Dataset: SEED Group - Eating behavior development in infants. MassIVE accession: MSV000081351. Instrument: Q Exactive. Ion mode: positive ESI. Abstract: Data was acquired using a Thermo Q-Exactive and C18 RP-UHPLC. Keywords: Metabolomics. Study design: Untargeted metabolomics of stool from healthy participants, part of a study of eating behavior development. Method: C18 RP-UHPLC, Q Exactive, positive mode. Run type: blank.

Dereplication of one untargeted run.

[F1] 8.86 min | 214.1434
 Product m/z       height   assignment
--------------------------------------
      70.066           67     C4H8N+
      83.949           49
      84.080           75    C5H10N+
      86.096           89    C5H12N+
      88.075           83   C4H10NO+
     126.055           96 C6H8NO2+ (loss of C5H12O)
     140.107           92 C8H14NO+ (loss of C3H6O2)
     168.066          101
     168.102           76 C9H14NO2+ (loss of C2H6O)
     196.132          211 C11H18NO2+ (loss of H2O)
     209.098           49
     214.143         1000 C11H20NO3+ (precursor)
ID: The ion is C11H20NO3+. Estimated probability 0.95.
Candidates for C11H19NO3 [M+H]+, with the chance of each: tert-butyl 3-formylpiperidine-1-carboxylate, CC(C)(C)OC(=O)N1CCCC(C=O)C1: 28%; something else: 72%

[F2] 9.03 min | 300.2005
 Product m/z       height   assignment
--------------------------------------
      89.060         1000 C4H9O2+ (*CCOCCO)
     133.086          592 C6H13O3+ (*CCOCCOCCO)
     177.112          150
     185.888           84
     195.122           45 C8H19O5+ (*OCCOCCOCCOCCO)
     283.174          403 C12H27O7+ (loss of NH3)
ID: C12H26O7, seen as [M+NH4]+; assigned to Hexaethylene glycol, OCCOCCOCCOCCOCCOCCO. Likely class: Organooxygen compounds. Estimated probability 0.93.
Candidates for C12H26O7 [M+NH4]+, with the chance of each: Hexaethylene glycol, OCCOCCOCCOCCOCCOCCO: 93%; something else: 7%

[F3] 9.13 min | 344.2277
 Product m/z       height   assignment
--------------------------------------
      89.060         1000 C4H9O2+ (*CCOCCO)
     133.086          546 C6H13O3+ (*CCOCCOCCO)
     177.112          128 C8H17O4+ (*CCOCCOCCOCCO)
     327.201          181 C14H31O8+ (loss of NH3)
ID: C14H30O8, seen as [M+NH4]+; assigned to heptaethylene glycol, OCCOCCOCCOCCOCCOCCOCCO. Likely class: Organooxygen compounds. Estimated probability 0.96.
Candidates for C14H30O8 [M+NH4]+, with the chance of each: heptaethylene glycol, OCCOCCOCCOCCOCCOCCOCCO: 96%; something else: 4%

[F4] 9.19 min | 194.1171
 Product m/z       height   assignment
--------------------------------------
      58.065           66     C3H8N+
      81.033           44     C5H5O+
      89.059          172
      98.060          123 C5H8NO+ (loss of C6H8O)
      98.096           35 C6H12N+ (loss of C5H4O2)
     135.044          344 C8H7O2+ (loss of C3H9N)
     152.071           52 C8H10NO2+ (loss of C3H6)
     194.117         1000 C11H16NO2+ (precursor)
ID: The ion is C11H16NO2+. Estimated probability 0.99.
Candidates for C11H16NO2 [M]+, with the chance of each: C[N+](C)(C)CC(=O)c1ccc(O)cc1 (in silico): 6%; (4-carboxyphenyl)methyl-trimethylazanium, C[N+](C)(C)Cc1ccc(C(=O)O)cc1: 4%; something else: 90%

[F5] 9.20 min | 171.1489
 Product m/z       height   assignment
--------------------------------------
      62.982          104
      69.070           27      C5H9+
      72.045          255 C3H6NO+ (loss of C6H13N)
      83.086           28 C6H11+ (loss of C3H8N2O)
      84.081          130 C5H10N+ (loss of C4H9NO)
      86.097          176 C5H12N+ (loss of C4H7NO)
      89.071          254 C3H9N2O+ (loss of C6H10)
      98.096           83 C6H12N+ (loss of C3H7NO)
     100.112           89 C6H14N+ (loss of C3H5NO)
     112.075           45 C6H10NO+ (loss of C3H9N)
     112.112          646 C7H14N+ (loss of C2H5NO)
     113.115           26
     126.091           78 C7H12NO+ (loss of C2H7N)
     128.107          287 C7H14NO+ (loss of C2H5N)
     130.061           29
     154.086           38
     154.123           84 C9H16NO+ (loss of NH3)
     171.149         1000 C9H19N2O+ (precursor)
ID: Likely formula C9H18N2O ([M+H]+, ion C9H19N2O+). Estimated probability 0.85.

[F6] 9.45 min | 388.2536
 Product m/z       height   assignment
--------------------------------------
      89.060         1000 C4H9O2+ (*CCOCCO)
     133.086          625 C6H13O3+ (*CCOCCOCCO)
     177.112          145 C8H17O4+ (*CCOCCOCCOCCO)
     184.889          153
     252.875           74
     371.226          150 C16H35O9+ (loss of NH3)
ID: C16H34O9, seen as [M+NH4]+; assigned to Octaethylene glycol, OCCOCCOCCOCCOCCOCCOCCOCCO. Likely class: Organooxygen compounds. Estimated probability 0.91.
Candidates for C16H34O9 [M+NH4]+, with the chance of each: Octaethylene glycol, OCCOCCOCCOCCOCCOCCOCCOCCO: 91%; something else: 9%
